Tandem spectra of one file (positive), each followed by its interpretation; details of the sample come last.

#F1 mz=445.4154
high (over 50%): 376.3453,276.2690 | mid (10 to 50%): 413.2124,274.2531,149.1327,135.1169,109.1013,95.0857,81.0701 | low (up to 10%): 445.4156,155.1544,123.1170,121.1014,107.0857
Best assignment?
Composition C29H53N2O+; not identified further. Confidence 0.97. Retention time: 8.4 min.
Fragment ions: 81.0701 C6H9+; 95.0857 C7H11+; 107.0857 C8H11+; 109.1013 C8H13+; 123.1170 C9H15+; 135.1169 C10H15+; 149.1327 C11H17+; 155.1544 C9H19N2+; 274.2531 C19H32N+; 276.2690 C19H34N+; 376.3453 C24H44N2O+•; 445.4156 C29H53N2O+ precursor

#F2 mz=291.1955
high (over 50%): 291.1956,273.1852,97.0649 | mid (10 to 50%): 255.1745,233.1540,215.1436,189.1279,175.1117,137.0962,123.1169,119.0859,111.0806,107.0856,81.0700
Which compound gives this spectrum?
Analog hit: Medrysone | CC(=O)C1CCC2C3CC(C)C4=CC(=O)CCC4(C)C3C(O)CC12C | [M+H]+ | delta -54.0470 | -C4H6. So [M+H]+ of C18H26O3. The link is tentative. Retention time: 8.8 min.
Fragment ions: 81.0700 C6H9+; 97.0649 C6H9O+; 107.0856 C8H11+; 119.0859 C9H11+; 137.0962 C9H13O+; 175.1117 C12H15O+; 189.1279 C13H17O+; 215.1436 C15H19O+ loss of C3H8O2; 255.1745 C18H23O+ loss of 2 H2O; 273.1852 C18H25O2+ loss of H2O; 291.1956 C18H27O3+ precursor

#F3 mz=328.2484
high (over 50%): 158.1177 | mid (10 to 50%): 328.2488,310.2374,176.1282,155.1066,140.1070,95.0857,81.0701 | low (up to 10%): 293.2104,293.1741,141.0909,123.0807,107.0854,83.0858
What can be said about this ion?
Composition C18H34NO4+; not identified further. Confidence 1.00. Retention time: 8.9 min.
Fragment ions: 81.0701 C6H9+; 83.0858 C6H11+; 95.0857 C7H11+; 107.0854 C8H11+; 123.0807 C8H11O+; 140.1070 C8H14NO+; 141.0909 C8H13O2+; 155.1066 C9H15O2+; 158.1177 C8H16NO2+; 176.1282 C8H18NO3+; 310.2374 C18H32NO3+ loss of H2O; 328.2488 C18H34NO4+ precursor

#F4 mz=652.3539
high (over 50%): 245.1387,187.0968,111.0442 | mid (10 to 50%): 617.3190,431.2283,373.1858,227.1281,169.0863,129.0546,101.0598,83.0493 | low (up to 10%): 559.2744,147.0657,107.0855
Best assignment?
C30H54NO14+; most likely C30H50O14 as [M+NH4]+. No structure assigned. Class: Carboxylic acids and derivatives. Confidence 0.91. Retention time: 8.9 min.
Fragment ions: 83.0493 C5H7O+; 101.0598 C5H9O2+; 107.0855 C8H11+; 111.0442 C6H7O2+; 129.0546 C6H9O3+; 147.0657 C6H11O4+; 169.0863 C9H13O3+; 187.0968 C9H15O4+; 227.1281 C12H19O4+; 245.1387 C12H21O5+; 373.1858 C18H29O8+; 431.2283 C21H35O9+; 559.2744 C27H43O12+ loss of C3H11NO2; 617.3190 C30H49O13+ loss of H2O + NH3

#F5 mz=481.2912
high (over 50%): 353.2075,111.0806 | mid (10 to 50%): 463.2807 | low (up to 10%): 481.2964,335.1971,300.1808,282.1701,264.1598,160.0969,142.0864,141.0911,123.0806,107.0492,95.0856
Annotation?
Composition C25H41N2O7+; not identified further. Confidence 0.97. Retention time: 8.9 min.
Fragment ions: 95.0856 C7H11+; 107.0492 C7H7O+; 111.0806 C7H11O+; 123.0806 C8H11O+; 141.0911 C8H13O2+; 142.0864 C7H12NO2+; 160.0969 C7H14NO3+; 264.1598 C15H22NO3+; 282.1701 C15H24NO4+; 300.1808 C15H26NO5+; 335.1971 C18H27N2O4+; 353.2075 C18H29N2O5+; 463.2807 C25H39N2O6+ loss of H2O; 481.2964 C25H41N2O7+ precursor

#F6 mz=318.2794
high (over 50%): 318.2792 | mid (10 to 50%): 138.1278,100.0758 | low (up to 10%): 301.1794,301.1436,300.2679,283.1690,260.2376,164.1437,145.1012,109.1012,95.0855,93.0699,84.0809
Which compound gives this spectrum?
Composition C21H36NO+; not identified further. Confidence 0.99. Retention time: 9.0 min.
Fragment ions: 84.0809 C5H10N+; 93.0699 C7H9+; 95.0855 C7H11+; 100.0758 C5H10NO+; 109.1012 C8H13+; 138.1278 C9H16N+; 145.1012 C11H13+; 164.1437 C11H18N+; 260.2376 C18H30N+ loss of C3H6O; 318.2792 C21H36NO+ precursor

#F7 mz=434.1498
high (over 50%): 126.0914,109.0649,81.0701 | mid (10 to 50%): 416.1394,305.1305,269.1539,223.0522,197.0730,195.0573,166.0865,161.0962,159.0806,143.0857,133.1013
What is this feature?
C20H30Cl2NO5+; most likely C20H29Cl2NO5 as [M+H]+. No structure assigned. Confidence 0.90. Retention time: 9.1 min.
Fragment ions: 81.0701 C6H9+; 109.0649 C7H9O+; 126.0914 C7H12NO+; 133.1013 C10H13+; 143.0857 C11H11+; 159.0806 C11H11O+; 161.0962 C11H13O+; 166.0865 C9H12NO2+; 195.0573 C11H12ClO+; 197.0730 C11H14ClO+; 223.0522 C12H12ClO2+; 269.1539 C18H21O2+; 305.1305 C18H22ClO2+; 416.1394 C20H28Cl2NO4+ loss of H2O

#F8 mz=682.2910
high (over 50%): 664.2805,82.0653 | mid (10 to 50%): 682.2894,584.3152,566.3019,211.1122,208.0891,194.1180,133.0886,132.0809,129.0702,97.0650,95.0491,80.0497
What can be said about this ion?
Formula C33H49NO10P2 ([M+H]+), rings plus double bonds: 11. No structure assigned. Retention time: 9.4 min.
Fragment ions: 80.0497 C5H6N+; 82.0653 C5H8N+; 95.0491 C6H7O+; 97.0650 C6H9O+; 129.0702 C10H9+; 132.0809 C9H10N+; 133.0886 C9H11N+•; 194.1180 C11H16NO2+; 211.1122 C15H15O+; 584.3152 C33H47NO6P+ loss of H3PO4; 664.2805 C33H48NO9P2+ loss of H2O; 682.2894 C33H50NO10P2+ precursor

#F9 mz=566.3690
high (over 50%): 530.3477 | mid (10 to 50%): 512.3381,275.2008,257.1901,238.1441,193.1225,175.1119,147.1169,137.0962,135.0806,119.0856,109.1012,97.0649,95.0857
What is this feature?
Composition C31H52NO8+; not identified further. Confidence 0.96. Retention time: 9.5 min.
Fragment ions: 95.0857 C7H11+; 97.0649 C6H9O+; 109.1012 C8H13+; 119.0856 C9H11+; 135.0806 C9H11O+; 137.0962 C9H13O+; 147.1169 C11H15+; 175.1119 C12H15O+; 193.1225 C12H17O2+; 238.1441 C13H20NO3+; 257.1901 C18H25O+; 275.2008 C18H27O2+; 512.3381 C31H46NO5+ loss of 3 H2O; 530.3477 C31H48NO6+ loss of 2 H2O

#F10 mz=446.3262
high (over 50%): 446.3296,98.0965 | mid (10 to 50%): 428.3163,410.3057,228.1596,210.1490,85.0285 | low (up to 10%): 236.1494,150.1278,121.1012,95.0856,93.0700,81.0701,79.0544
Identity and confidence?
Composition C27H44NO4+; not identified further. Confidence 1.00. Retention time: 9.6 min.
Fragment ions: 81.0701 C6H9+; 85.0285 C4H5O2+; 93.0700 C7H9+; 95.0856 C7H11+; 98.0965 C6H12N+; 210.1490 C12H20NO2+; 228.1596 C12H22NO3+; 410.3057 C27H40NO2+ loss of 2 H2O; 428.3163 C27H42NO3+ loss of H2O; 446.3296 C27H44NO4+ precursor

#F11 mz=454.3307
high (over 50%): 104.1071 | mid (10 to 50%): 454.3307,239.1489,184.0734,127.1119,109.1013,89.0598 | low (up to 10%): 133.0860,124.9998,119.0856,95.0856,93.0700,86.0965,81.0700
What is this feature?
Composition C22H49NO6P+; not identified further. Class: Glycerophospholipids. Confidence 1.00. Retention time: 9.6 min.
Fragment ions: 81.0700 C6H9+; 86.0965 C5H12N+; 93.0700 C7H9+; 95.0856 C7H11+; 104.1071 C5H14NO+; 109.1013 C8H13+; 119.0856 C9H11+; 124.9998 C2H6O4P+; 127.1119 C8H15O+; 184.0734 C5H15NO4P+; 454.3307 C22H49NO6P+ precursor

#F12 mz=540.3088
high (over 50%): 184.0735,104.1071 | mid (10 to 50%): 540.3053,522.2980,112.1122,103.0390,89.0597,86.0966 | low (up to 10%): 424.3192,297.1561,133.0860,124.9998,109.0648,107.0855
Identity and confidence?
[M+H]+ of LPC 20:6, C28H46NO7P (rule-based lipid annotation). Retention time: 9.7 min.
Fragment ions: 86.0966 C5H12N+; 103.0390 C4H7O3+; 104.1071 C5H14NO+; 107.0855 C8H11+; 109.0648 C7H9O+; 112.1122 C7H14N+; 124.9998 C2H6O4P+; 184.0735 C5H15NO4P+; 522.2980 C28H45NO6P+ loss of H2O; 540.3053 C28H47NO7P+ precursor

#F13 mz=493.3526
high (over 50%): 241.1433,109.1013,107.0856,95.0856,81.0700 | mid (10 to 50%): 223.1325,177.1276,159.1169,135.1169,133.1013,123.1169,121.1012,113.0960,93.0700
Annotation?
Composition C29H49O6+; not identified further. Confidence 1.00. Retention time: 9.8 min.
Fragment ions: 81.0700 C6H9+; 93.0700 C7H9+; 95.0856 C7H11+; 107.0856 C8H11+; 109.1013 C8H13+; 113.0960 C7H13O+; 123.1169 C9H15+; 133.1013 C10H13+; 135.1169 C10H15+; 159.1169 C12H15+; 177.1276 C12H17O+; 223.1325 C13H19O3+; 241.1433 C13H21O4+

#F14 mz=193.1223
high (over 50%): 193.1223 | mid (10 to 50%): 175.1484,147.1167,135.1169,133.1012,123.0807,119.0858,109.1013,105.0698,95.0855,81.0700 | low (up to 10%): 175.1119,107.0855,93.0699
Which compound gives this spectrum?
Composition C12H17O2+; not identified further. Confidence 1.00. Retention time: 9.9 min.
Fragment ions: 81.0700 C6H9+; 93.0699 C7H9+; 95.0855 C7H11+ loss of C5H6O2; 105.0698 C8H9+ loss of C4H8O2; 107.0855 C8H11+ loss of C4H6O2; 109.1013 C8H13+ loss of C4H4O2; 119.0858 C9H11+ loss of C3H6O2; 123.0807 C8H11O+ loss of C4H6O; 133.1012 C10H13+ loss of C2H4O2; 135.1169 C10H15+ loss of C2H2O2; 147.1167 C11H15+ loss of CH2O2; 175.1119 C12H15O+ loss of H2O; 193.1223 C12H17O2+ precursor

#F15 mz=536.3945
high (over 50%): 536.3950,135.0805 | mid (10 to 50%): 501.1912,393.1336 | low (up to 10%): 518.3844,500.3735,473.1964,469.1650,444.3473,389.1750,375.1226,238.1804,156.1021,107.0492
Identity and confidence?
Composition C31H54NO6+; not identified further. Confidence 0.91. Retention time: 9.9 min.
Fragment ions: 107.0492 C7H7O+; 135.0805 C9H11O+; 156.1021 C8H14NO2+; 238.1804 C14H24NO2+; 444.3473 C28H46NO3+ loss of C3H8O3; 500.3735 C31H50NO4+ loss of 2 H2O; 518.3844 C31H52NO5+ loss of H2O; 536.3950 C31H54NO6+ precursor

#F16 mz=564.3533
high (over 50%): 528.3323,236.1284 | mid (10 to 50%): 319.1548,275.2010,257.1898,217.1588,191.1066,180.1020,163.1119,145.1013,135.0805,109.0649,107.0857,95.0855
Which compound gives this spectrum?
Composition C31H50NO8+; not identified further. Confidence 0.98. Retention time: 10.0 min.
Fragment ions: 95.0855 C7H11+; 107.0857 C8H11+; 109.0649 C7H9O+; 135.0805 C9H11O+; 145.1013 C11H13+; 163.1119 C11H15O+; 180.1020 C10H14NO2+; 191.1066 C12H15O2+; 217.1588 C15H21O+; 236.1284 C13H18NO3+; 257.1898 C18H25O+; 275.2010 C18H27O2+; 319.1548 C18H23O5+; 528.3323 C31H46NO6+ loss of 2 H2O

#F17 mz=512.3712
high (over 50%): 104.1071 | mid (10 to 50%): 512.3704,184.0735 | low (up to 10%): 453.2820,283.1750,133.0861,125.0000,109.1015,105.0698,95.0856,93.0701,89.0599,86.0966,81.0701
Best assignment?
C25H55NO7P+; most likely C25H54NO7P as [M+H]+. No structure assigned. Confidence 0.92. Retention time: 10.0 min.
Fragment ions: 86.0966 C5H12N+; 104.1071 C5H14NO+; 125.0000 C2H6O4P+; 184.0735 C5H15NO4P+; 512.3704 C25H55NO7P+ precursor
Candidates for C25H54NO7P [M+H]+, with the chance of each: 1-O-(2-methoxyhexadecyl)-glycerol-3-phosphocholine, CCCCCCCCCCCCCCC(COCC(O)COP(=O)([O-])OCC[N+](C)(C)C)OC, p=0.24; not listed, p=0.76

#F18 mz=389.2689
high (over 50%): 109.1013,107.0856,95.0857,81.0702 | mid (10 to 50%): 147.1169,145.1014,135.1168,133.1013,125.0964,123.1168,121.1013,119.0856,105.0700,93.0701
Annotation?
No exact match. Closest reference: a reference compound, CC1=CC(=O)C(=O)C(C)CC(CO)C(C)CC2C=C(C)C2CC1 ([M+H]+ 319.2268), shifted by +70.0419 (+C4H6O). That gives C24H36O4 ([M+H]+). The formula is firmer than the structure. Retention time: 10.2 min.
Fragment ions: 81.0702 C6H9+; 93.0701 C7H9+; 95.0857 C7H11+; 105.0700 C8H9+; 107.0856 C8H11+; 109.1013 C8H13+; 119.0856 C9H11+; 123.1168 C9H15+; 125.0964 C8H13O+; 133.1013 C10H13+; 135.1168 C10H15+; 145.1014 C11H13+; 147.1169 C11H15+

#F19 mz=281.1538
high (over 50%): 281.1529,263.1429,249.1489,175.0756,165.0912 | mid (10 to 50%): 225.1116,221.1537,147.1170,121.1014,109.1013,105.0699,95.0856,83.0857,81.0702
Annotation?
Composition C19H21O2+; not identified further. Confidence 0.93. Retention time: 10.3 min.
Fragment ions: 81.0702 C6H9+; 83.0857 C6H11+; 95.0856 C7H11+; 105.0699 C8H9+; 109.1013 C8H13+; 147.1170 C11H15+; 165.0912 C10H13O2+; 175.0756 C11H11O2+; 263.1429 C19H19O+ loss of H2O; 281.1529 C19H21O2+ precursor

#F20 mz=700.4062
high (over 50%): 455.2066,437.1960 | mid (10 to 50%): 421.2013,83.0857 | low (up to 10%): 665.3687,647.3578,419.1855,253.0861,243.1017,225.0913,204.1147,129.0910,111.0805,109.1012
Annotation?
C39H58NO10+; most likely C39H54O10 as [M+NH4]+. No structure assigned. Confidence 0.91. Retention time: 10.3 min.
Fragment ions: 83.0857 C6H11+; 109.1012 C8H13+; 111.0805 C7H11O+; 129.0910 C7H13O2+; 225.0913 C15H13O2+; 421.2013 C26H29O5+; 437.1960 C26H29O6+; 455.2066 C26H31O7+; 647.3578 C39H51O8+ loss of 2 H2O + NH3; 665.3687 C39H53O9+ loss of H2O + NH3

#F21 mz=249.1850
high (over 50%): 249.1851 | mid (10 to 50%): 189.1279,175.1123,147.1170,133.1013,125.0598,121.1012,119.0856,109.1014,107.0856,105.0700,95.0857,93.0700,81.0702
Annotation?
Composition C16H25O2+; not identified further. Confidence 1.00. Retention time: 10.4 min.
Fragment ions: 81.0702 C6H9+; 93.0700 C7H9+; 95.0857 C7H11+; 105.0700 C8H9+; 107.0856 C8H11+; 109.1014 C8H13+; 119.0856 C9H11+; 125.0598 C7H9O2+; 133.1013 C10H13+; 147.1170 C11H15+; 175.1123 C12H15O+ loss of C4H10O; 189.1279 C13H17O+ loss of C3H8O; 249.1851 C16H25O2+ precursor

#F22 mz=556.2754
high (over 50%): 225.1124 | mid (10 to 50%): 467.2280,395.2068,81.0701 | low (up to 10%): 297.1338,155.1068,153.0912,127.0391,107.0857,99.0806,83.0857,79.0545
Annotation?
C27H42NO11+; most likely C27H38O11 as [M+NH4]+. No structure assigned. Class: Carboxylic acids and derivatives. Confidence 0.85. Retention time: 10.4 min.
Fragment ions: 79.0545 C6H7+; 81.0701 C6H9+; 83.0857 C6H11+; 99.0806 C6H11O+; 153.0912 C9H13O2+; 155.1068 C9H15O2+; 225.1124 C12H17O4+; 395.2068 C21H31O7+; 467.2280 C24H35O9+ loss of C3H7NO2
Candidates for C27H38O11 [M+NH4]+, with the chance of each: C=CC(=O)OCC(CC)(COCCC(=O)OCC(CC)(COC(=O)C=C)COC(=O)C=C)COC(=O)C=C, p=0.46; C=CC(=O)OCCC(=O)OCC(CC)(COCC(CC)(COC(=O)C=C)COC(=O)C=C)COC(=O)C=C (in silico), p=0.04; not listed, p=0.50

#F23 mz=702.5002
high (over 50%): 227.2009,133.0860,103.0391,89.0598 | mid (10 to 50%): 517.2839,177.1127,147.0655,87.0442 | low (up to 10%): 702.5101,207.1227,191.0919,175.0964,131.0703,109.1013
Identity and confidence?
C34H72NO13+; most likely C34H68O13 as [M+NH4]+. No structure assigned. Class: Carboxylic acids and derivatives. Confidence 0.95. Retention time: 10.4 min.
Fragment ions: 87.0442 C4H7O2+; 89.0598 C4H9O2+; 103.0391 C4H7O3+; 109.1013 C8H13+; 131.0703 C6H11O3+; 133.0860 C6H13O3+; 147.0655 C6H11O4+; 175.0964 C8H15O4+; 177.1127 C8H17O4+; 191.0919 C8H15O5+; 207.1227 C9H19O5+; 227.2009 C14H27O2+

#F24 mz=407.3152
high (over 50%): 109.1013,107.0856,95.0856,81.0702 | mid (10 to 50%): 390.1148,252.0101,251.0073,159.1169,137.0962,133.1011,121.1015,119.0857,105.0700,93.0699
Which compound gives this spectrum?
Composition C25H43O4+; not identified further. Confidence 1.00. Retention time: 10.5 min.
Fragment ions: 81.0702 C6H9+; 93.0699 C7H9+; 95.0856 C7H11+; 105.0700 C8H9+; 107.0856 C8H11+; 109.1013 C8H13+; 119.0857 C9H11+; 133.1011 C10H13+; 137.0962 C9H13O+; 159.1169 C12H15+

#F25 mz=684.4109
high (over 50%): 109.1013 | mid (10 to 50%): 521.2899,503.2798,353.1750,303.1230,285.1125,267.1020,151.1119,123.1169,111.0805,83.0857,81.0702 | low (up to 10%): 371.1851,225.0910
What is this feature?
C39H58NO9+; most likely C39H54O9 as [M+NH4]+. No structure assigned. Confidence 0.97. Retention time: 10.6 min.
Fragment ions: 81.0702 C6H9+; 83.0857 C6H11+; 109.1013 C8H13+; 111.0805 C7H11O+; 123.1169 C9H15+; 151.1119 C10H15O+; 225.0910 C15H13O2+; 267.1020 C17H15O3+; 285.1125 C17H17O4+; 303.1230 C17H19O5+; 353.1750 C22H25O4+; 371.1851 C22H27O5+; 521.2899 C32H41O6+

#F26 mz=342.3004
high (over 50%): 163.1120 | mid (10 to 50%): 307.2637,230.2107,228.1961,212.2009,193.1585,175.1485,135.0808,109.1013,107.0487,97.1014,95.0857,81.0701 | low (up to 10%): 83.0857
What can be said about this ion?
Ion formula probably C20H40NO3+. Confidence 0.89. Retention time: 10.6 min.
Fragment ions: 81.0701 C6H9+; 83.0857 C6H11+; 95.0857 C7H11+; 97.1014 C7H13+; 107.0487 C7H7O+; 109.1013 C8H13+; 135.0808 C9H11O+; 163.1120 C11H15O+; 175.1485 C13H19+; 212.2009 C13H26NO+; 228.1961 C13H26NO2+; 230.2107 C13H28NO2+; 307.2637 C20H35O2+ loss of H2O + NH3

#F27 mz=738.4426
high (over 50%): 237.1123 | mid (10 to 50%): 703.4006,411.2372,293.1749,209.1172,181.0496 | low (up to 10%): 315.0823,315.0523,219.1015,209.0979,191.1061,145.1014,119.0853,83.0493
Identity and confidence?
No annotation. Retention time: 10.6 min.

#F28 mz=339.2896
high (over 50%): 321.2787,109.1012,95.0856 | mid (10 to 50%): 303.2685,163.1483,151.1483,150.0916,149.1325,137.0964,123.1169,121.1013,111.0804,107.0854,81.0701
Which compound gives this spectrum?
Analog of FA 20:2; mass difference +30.0106, +CH2O. That gives C21H38O3 ([M+H]+). The link is tentative. Retention time: 10.7 min.
Fragment ions: 81.0701 C6H9+; 95.0856 C7H11+; 107.0854 C8H11+; 109.1012 C8H13+; 111.0804 C7H11O+; 123.1169 C9H15+; 137.0964 C9H13O+; 149.1325 C11H17+; 151.1483 C11H19+; 163.1483 C12H19+; 303.2685 C21H35O+ loss of 2 H2O; 321.2787 C21H37O2+ loss of H2O

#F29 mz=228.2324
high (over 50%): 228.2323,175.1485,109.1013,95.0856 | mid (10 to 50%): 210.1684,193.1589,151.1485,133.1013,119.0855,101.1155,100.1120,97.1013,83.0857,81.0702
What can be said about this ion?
C14H30NO+; most likely C14H29NO as [M+H]+. No structure assigned. Confidence 0.92. Retention time: 10.7 min.
Fragment ions: 81.0702 C6H9+; 83.0857 C6H11+; 95.0856 C7H11+; 97.1013 C7H13+; 100.1120 C6H14N+; 109.1013 C8H13+; 151.1485 C11H19+ loss of C3H11NO; 228.2323 C14H30NO+ precursor
Candidates for C14H29NO [M+H]+, with the chance of each: 2-aminotetradec-3-en-1-ol, CCCCCCCCCCC=CC(N)CO, p=0.26; not listed, p=0.74

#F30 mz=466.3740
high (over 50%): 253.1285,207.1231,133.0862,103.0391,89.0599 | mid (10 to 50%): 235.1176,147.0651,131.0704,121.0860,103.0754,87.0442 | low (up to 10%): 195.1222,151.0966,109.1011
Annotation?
C24H52NO7+; most likely C24H48O7 as [M+NH4]+. No structure assigned. Confidence 0.82. Retention time: 10.9 min.
Fragment ions: 87.0442 C4H7O2+; 103.0391 C4H7O3+; 103.0754 C5H11O2+; 109.1011 C8H13+; 131.0704 C6H11O3+; 147.0651 C6H11O4+; 151.0966 C6H15O4+; 195.1222 C8H19O5+; 207.1231 C9H19O5+; 235.1176 C10H19O6+; 253.1285 C10H21O7+

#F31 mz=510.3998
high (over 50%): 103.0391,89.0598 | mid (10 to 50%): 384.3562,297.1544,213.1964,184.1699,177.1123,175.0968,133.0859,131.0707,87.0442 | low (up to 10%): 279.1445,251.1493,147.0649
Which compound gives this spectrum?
C26H56NO8+; most likely C26H52O8 as [M+NH4]+. No structure assigned. Confidence 0.90. Retention time: 10.9 min.
Fragment ions: 87.0442 C4H7O2+; 89.0598 C4H9O2+; 103.0391 C4H7O3+; 131.0707 C6H11O3+; 133.0859 C6H13O3+; 147.0649 C6H11O4+; 175.0968 C8H15O4+; 177.1123 C8H17O4+; 184.1699 C11H22NO+; 251.1493 C11H23O6+; 279.1445 C12H23O7+; 297.1544 C12H25O8+

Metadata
Source given for the study: Ocean Environmental Samples
Mass spectrometer: Q Exactive
Method: Q Exactive
Data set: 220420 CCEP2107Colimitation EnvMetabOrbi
